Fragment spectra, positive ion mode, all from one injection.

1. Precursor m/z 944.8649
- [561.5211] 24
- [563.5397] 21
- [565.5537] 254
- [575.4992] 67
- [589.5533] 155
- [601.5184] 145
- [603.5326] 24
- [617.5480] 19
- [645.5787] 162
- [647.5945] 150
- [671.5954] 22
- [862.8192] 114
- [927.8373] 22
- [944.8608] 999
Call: Composition C60H114NO6+; not identified further. Likely class: Glycerolipids. Eluted at 665 s.
Assigned peaks: m/z 944.8608 C60H114NO6+ precursor; m/z 927.8373 C60H111O6+ (NH3 lost); m/z 862.8192 C55H108NO5+ (C5H6O lost); m/z 671.5954 C44H79O4+; m/z 647.5945 C42H79O4+; m/z 645.5787 C42H77O4+; m/z 617.5480 C40H73O4+; m/z 603.5326 C39H71O4+; m/z 601.5184 C39H69O4+; m/z 589.5533 C39H73O3+; m/z 575.4992 C37H67O4+; m/z 565.5537 C37H73O3+; m/z 563.5397 C37H71O3+; m/z 561.5211 C37H69O3+

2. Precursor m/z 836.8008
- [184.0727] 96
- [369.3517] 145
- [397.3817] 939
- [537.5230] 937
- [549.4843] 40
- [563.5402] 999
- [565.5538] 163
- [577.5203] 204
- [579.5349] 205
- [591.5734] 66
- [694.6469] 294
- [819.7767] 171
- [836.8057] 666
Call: Ion formula probably C53H106NO5+. Eluted at 663 s.
Assigned peaks: m/z 836.8057 C53H106NO5+ precursor; m/z 819.7767 C53H103O5+ (NH3 lost); m/z 591.5734 C39H75O3+; m/z 579.5349 C37H71O4+; m/z 565.5538 C37H73O3+; m/z 563.5402 C37H71O3+; m/z 537.5230 C35H69O3+; m/z 397.3817 C29H49+; m/z 369.3517 C27H45+

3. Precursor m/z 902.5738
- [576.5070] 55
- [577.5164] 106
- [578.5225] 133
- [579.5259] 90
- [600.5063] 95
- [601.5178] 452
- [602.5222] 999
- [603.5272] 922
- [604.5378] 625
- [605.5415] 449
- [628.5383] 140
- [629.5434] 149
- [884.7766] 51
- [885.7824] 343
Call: Unknown. Eluted at 632 s.

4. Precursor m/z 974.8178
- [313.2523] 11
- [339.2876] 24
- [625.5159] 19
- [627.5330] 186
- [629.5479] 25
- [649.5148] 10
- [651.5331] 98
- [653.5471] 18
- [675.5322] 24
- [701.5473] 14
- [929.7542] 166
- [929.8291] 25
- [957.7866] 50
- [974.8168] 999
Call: Lipid: TG 60:9 (C63H104O6, [M+NH4]+). Eluted at 628 s.
Assigned peaks: m/z 974.8168 C63H108NO6+ precursor; m/z 957.7866 C63H105O6+ (NH3 lost); m/z 929.7542 C61H101O6+ (C2H7N lost); m/z 701.5473 C47H73O4+; m/z 675.5322 C45H71O4+; m/z 653.5471 C43H73O4+; m/z 651.5331 C43H71O4+; m/z 649.5148 C43H69O4+; m/z 629.5479 C41H73O4+; m/z 627.5330 C41H71O4+; m/z 625.5159 C41H69O4+; m/z 339.2876 C21H39O3+; m/z 313.2523 C22H33O+

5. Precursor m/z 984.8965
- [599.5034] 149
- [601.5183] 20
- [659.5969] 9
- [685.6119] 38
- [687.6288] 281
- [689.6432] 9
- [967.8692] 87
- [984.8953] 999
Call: [M+NH4]+ of TG 60:4, C63H114O6 (rule-based lipid annotation). Sum composition; the individual chains are not resolved. Eluted at 674 s.
Assigned peaks: m/z 984.8953 C63H118NO6+ precursor; m/z 967.8692 C63H115O6+ (NH3 lost); m/z 687.6288 C45H83O4+; m/z 685.6119 C45H81O4+; m/z 601.5183 C39H69O4+; m/z 599.5034 C39H67O4+

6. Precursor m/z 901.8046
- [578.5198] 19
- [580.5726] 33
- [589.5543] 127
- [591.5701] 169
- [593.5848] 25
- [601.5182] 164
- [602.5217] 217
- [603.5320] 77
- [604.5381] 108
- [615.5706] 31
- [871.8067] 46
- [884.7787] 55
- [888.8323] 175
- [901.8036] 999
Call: No annotation. Eluted at 668 s.

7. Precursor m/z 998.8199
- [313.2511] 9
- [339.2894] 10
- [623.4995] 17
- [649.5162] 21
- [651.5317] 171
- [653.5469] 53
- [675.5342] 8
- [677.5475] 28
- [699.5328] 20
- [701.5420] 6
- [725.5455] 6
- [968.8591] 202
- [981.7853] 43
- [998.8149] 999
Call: Level 3: TG 62:11 | C65H104O6 | [M+NH4]+. Eluted at 620 s.
Assigned peaks: m/z 998.8149 C65H108NO6+ precursor; m/z 981.7853 C65H105O6+ (NH3 lost); m/z 699.5328 C47H71O4+; m/z 677.5475 C45H73O4+; m/z 653.5469 C43H73O4+; m/z 651.5317 C43H71O4+; m/z 649.5162 C43H69O4+; m/z 623.4995 C41H67O4+; m/z 339.2894 C21H39O3+; m/z 313.2511 C22H33O+

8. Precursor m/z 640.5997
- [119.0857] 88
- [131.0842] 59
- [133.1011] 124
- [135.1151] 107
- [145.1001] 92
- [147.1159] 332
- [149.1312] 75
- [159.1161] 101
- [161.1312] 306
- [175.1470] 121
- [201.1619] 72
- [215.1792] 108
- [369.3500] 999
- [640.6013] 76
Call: [M+NH4]+ of CE 16:1, C43H74O2 (rule-based lipid annotation). Double-bond position and branching are not determined. Eluted at 646 s.
Assigned peaks: m/z 640.6013 C43H78NO2+ precursor; m/z 369.3500 C27H45+; m/z 215.1792 C16H23+; m/z 175.1470 C13H19+; m/z 161.1312 C12H17+; m/z 159.1161 C12H15+; m/z 149.1312 C11H17+; m/z 147.1159 C11H15+; m/z 145.1001 C11H13+; m/z 133.1011 C10H13+; m/z 119.0857 C9H11+

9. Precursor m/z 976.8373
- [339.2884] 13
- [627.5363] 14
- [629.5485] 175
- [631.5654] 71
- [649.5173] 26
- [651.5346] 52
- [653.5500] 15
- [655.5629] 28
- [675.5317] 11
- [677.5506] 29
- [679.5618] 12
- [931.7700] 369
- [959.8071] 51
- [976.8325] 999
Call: Level 3: TG 60:8 | C63H106O6 | [M+NH4]+. Eluted at 638 s.
Assigned peaks: m/z 976.8325 C63H110NO6+ precursor; m/z 959.8071 C63H107O6+ (NH3 lost); m/z 931.7700 C61H103O6+ (C2H7N lost); m/z 677.5506 C45H73O4+; m/z 655.5629 C43H75O4+; m/z 651.5346 C43H71O4+; m/z 649.5173 C43H69O4+; m/z 631.5654 C41H75O4+; m/z 629.5485 C41H73O4+

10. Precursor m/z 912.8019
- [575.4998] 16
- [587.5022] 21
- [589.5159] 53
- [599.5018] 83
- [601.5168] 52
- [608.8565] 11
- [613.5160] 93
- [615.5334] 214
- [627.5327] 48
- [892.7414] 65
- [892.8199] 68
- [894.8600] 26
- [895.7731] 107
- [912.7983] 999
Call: [M+NH4]+ of TG 55:5, C58H102O6 (rule-based lipid annotation). Eluted at 625 s.
Assigned peaks: m/z 912.7983 C58H106NO6+ precursor; m/z 895.7731 C58H103O6+ (NH3 lost); m/z 627.5327 C41H71O4+; m/z 615.5334 C40H71O4+; m/z 613.5160 C40H69O4+; m/z 601.5168 C39H69O4+; m/z 599.5018 C39H67O4+; m/z 589.5159 C38H69O4+; m/z 587.5022 C38H67O4+; m/z 575.4998 C37H67O4+

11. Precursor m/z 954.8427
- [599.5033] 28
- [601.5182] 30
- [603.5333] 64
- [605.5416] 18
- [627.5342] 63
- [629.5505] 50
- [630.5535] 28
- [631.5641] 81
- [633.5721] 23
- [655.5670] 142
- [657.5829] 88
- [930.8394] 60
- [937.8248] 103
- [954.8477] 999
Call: Ion formula probably C61H112NO6+. Eluted at 645 s.
Assigned peaks: m/z 954.8477 C61H112NO6+ precursor; m/z 937.8248 C61H109O6+ (NH3 lost); m/z 657.5829 C43H77O4+; m/z 655.5670 C43H75O4+; m/z 633.5721 C40H75NO4+•; m/z 631.5641 C41H75O4+; m/z 630.5535 C41H74O4+•; m/z 629.5505 C41H73O4+; m/z 627.5342 C41H71O4+; m/z 603.5333 C39H71O4+; m/z 601.5182 C39H69O4+; m/z 599.5033 C39H67O4+

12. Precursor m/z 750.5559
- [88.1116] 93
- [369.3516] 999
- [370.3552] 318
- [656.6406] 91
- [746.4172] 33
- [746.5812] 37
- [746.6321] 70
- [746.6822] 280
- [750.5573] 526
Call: No annotation. Eluted at 675 s.

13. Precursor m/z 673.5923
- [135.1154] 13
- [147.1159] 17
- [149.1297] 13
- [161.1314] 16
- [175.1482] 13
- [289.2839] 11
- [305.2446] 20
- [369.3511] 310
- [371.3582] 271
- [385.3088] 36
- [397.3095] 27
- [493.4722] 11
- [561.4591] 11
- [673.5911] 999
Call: Lipid CE 20:4 (C47H76O2, [M+H]+); chains and positions are not fixed. Eluted at 639 s.
Assigned peaks: m/z 673.5911 C47H77O2+ precursor; m/z 397.3095 C27H41O2+; m/z 385.3088 C26H41O2+; m/z 369.3511 C27H45+; m/z 175.1482 C13H19+; m/z 161.1314 C12H17+; m/z 147.1159 C11H15+

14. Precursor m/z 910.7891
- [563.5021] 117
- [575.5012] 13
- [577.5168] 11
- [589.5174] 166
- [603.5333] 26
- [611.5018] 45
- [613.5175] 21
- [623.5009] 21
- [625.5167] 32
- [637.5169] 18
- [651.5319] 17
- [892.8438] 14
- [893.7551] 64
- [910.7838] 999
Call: Lipid: TG 55:6 (C58H100O6, [M+NH4]+). Eluted at 622 s.
Assigned peaks: m/z 910.7838 C58H104NO6+ precursor; m/z 893.7551 C58H101O6+ (NH3 lost); m/z 651.5319 C43H71O4+; m/z 637.5169 C42H69O4+; m/z 625.5167 C41H69O4+; m/z 623.5009 C41H67O4+; m/z 613.5175 C40H69O4+; m/z 611.5018 C40H67O4+; m/z 603.5333 C39H71O4+; m/z 589.5174 C38H69O4+; m/z 577.5168 C37H69O4+; m/z 575.5012 C37H67O4+; m/z 563.5021 C36H67O4+

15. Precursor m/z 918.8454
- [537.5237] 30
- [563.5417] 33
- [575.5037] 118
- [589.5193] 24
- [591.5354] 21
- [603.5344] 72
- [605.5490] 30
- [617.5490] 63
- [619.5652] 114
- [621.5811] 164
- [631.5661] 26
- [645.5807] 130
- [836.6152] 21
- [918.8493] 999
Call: Level 3: TG 55:2 | C58H108O6 | [M+NH4]+. Eluted at 663 s.
Assigned peaks: m/z 918.8493 C58H112NO6+ precursor; m/z 645.5807 C42H77O4+; m/z 631.5661 C41H75O4+; m/z 621.5811 C40H77O4+; m/z 619.5652 C40H75O4+; m/z 617.5490 C40H73O4+; m/z 605.5490 C39H73O4+; m/z 603.5344 C39H71O4+; m/z 591.5354 C38H71O4+; m/z 589.5193 C38H69O4+; m/z 575.5037 C37H67O4+; m/z 563.5417 C37H71O3+; m/z 537.5237 C35H69O3+

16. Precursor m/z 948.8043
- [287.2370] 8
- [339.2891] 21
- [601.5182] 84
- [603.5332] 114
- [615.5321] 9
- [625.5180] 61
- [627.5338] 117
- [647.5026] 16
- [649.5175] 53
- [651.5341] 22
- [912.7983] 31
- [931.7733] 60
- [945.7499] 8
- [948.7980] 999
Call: Composition C61H106NO6+; not identified further. Likely class: Glycerolipids. Eluted at 625 s.
Assigned peaks: m/z 948.7980 C61H106NO6+ precursor; m/z 931.7733 C61H103O6+ (NH3 lost); m/z 651.5341 C43H71O4+; m/z 649.5175 C43H69O4+; m/z 647.5026 C43H67O4+; m/z 627.5338 C41H71O4+; m/z 625.5180 C41H69O4+; m/z 615.5321 C40H71O4+; m/z 603.5332 C39H71O4+; m/z 601.5182 C39H69O4+; m/z 339.2891 C21H39O3+; m/z 287.2370 C20H31O+

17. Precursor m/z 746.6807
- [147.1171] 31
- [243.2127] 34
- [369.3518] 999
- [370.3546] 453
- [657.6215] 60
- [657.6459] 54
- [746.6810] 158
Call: CE 24:4, C51H84O2, [M+NH4]+; cholesteryl ester by its class-specific fragments. Eluted at 675 s.
Assigned peaks: m/z 746.6810 C51H88NO2+ precursor; m/z 369.3518 C27H45+

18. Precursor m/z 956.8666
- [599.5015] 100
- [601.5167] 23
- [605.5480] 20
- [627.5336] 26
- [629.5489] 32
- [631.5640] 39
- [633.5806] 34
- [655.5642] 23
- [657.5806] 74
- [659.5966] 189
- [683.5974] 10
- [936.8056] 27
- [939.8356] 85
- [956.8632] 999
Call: Lipid: TG 58:4 (C61H110O6, [M+NH4]+). Eluted at 661 s.
Assigned peaks: m/z 956.8632 C61H114NO6+ precursor; m/z 939.8356 C61H111O6+ (NH3 lost); m/z 683.5974 C45H79O4+; m/z 659.5966 C43H79O4+; m/z 657.5806 C43H77O4+; m/z 655.5642 C43H75O4+; m/z 633.5806 C41H77O4+; m/z 631.5640 C41H75O4+; m/z 629.5489 C41H73O4+; m/z 627.5336 C41H71O4+; m/z 605.5480 C39H73O4+; m/z 601.5167 C39H69O4+; m/z 599.5015 C39H67O4+

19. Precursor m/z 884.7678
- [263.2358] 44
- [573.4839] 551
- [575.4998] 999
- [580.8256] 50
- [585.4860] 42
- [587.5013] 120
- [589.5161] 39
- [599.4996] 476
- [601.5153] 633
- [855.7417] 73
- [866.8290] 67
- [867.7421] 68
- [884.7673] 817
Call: [M+NH4]+ of TG 53:5, C56H98O6 (rule-based lipid annotation). Eluted at 613 s.
Assigned peaks: m/z 884.7673 C56H102NO6+ precursor; m/z 867.7421 C56H99O6+ (NH3 lost); m/z 855.7417 C55H99O6+ (CH3N lost); m/z 601.5153 C39H69O4+; m/z 599.4996 C39H67O4+; m/z 587.5013 C38H67O4+; m/z 585.4860 C38H65O4+; m/z 575.4998 C37H67O4+; m/z 573.4839 C37H65O4+; m/z 263.2358 C18H31O+

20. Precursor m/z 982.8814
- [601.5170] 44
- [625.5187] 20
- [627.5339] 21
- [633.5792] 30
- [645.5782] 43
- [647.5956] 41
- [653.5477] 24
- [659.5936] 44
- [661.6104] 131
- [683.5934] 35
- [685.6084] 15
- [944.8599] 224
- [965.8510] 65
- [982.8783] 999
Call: Composition C63H116NO6+; not identified further. Likely class: Glycerolipids. Eluted at 666 s.
Assigned peaks: m/z 982.8783 C63H116NO6+ precursor; m/z 965.8510 C63H113O6+ (NH3 lost); m/z 944.8599 C60H114NO6+ (C3H2 lost); m/z 685.6084 C45H81O4+; m/z 683.5934 C45H79O4+; m/z 661.6104 C43H81O4+; m/z 659.5936 C43H79O4+; m/z 653.5477 C43H73O4+; m/z 647.5956 C42H79O4+; m/z 645.5782 C42H77O4+; m/z 633.5792 C41H77O4+; m/z 627.5339 C41H71O4+; m/z 625.5187 C41H69O4+; m/z 601.5170 C39H69O4+

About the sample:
Organism or sample type: Mus musculus
Preparation in this study: Plasma from 10-month-old offspring analysed by untargeted QTOF LC-MS; pooled plasma, experiment pool and lipid standard runs included.
Sample metadata: treatment: maternal Western high-fat diet, no BPA; material: plasma; time: 10 months
Title: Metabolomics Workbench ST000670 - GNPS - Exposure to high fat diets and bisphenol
Keywords: Metabolomics Workbench, ST000670, MS analysis
Accession: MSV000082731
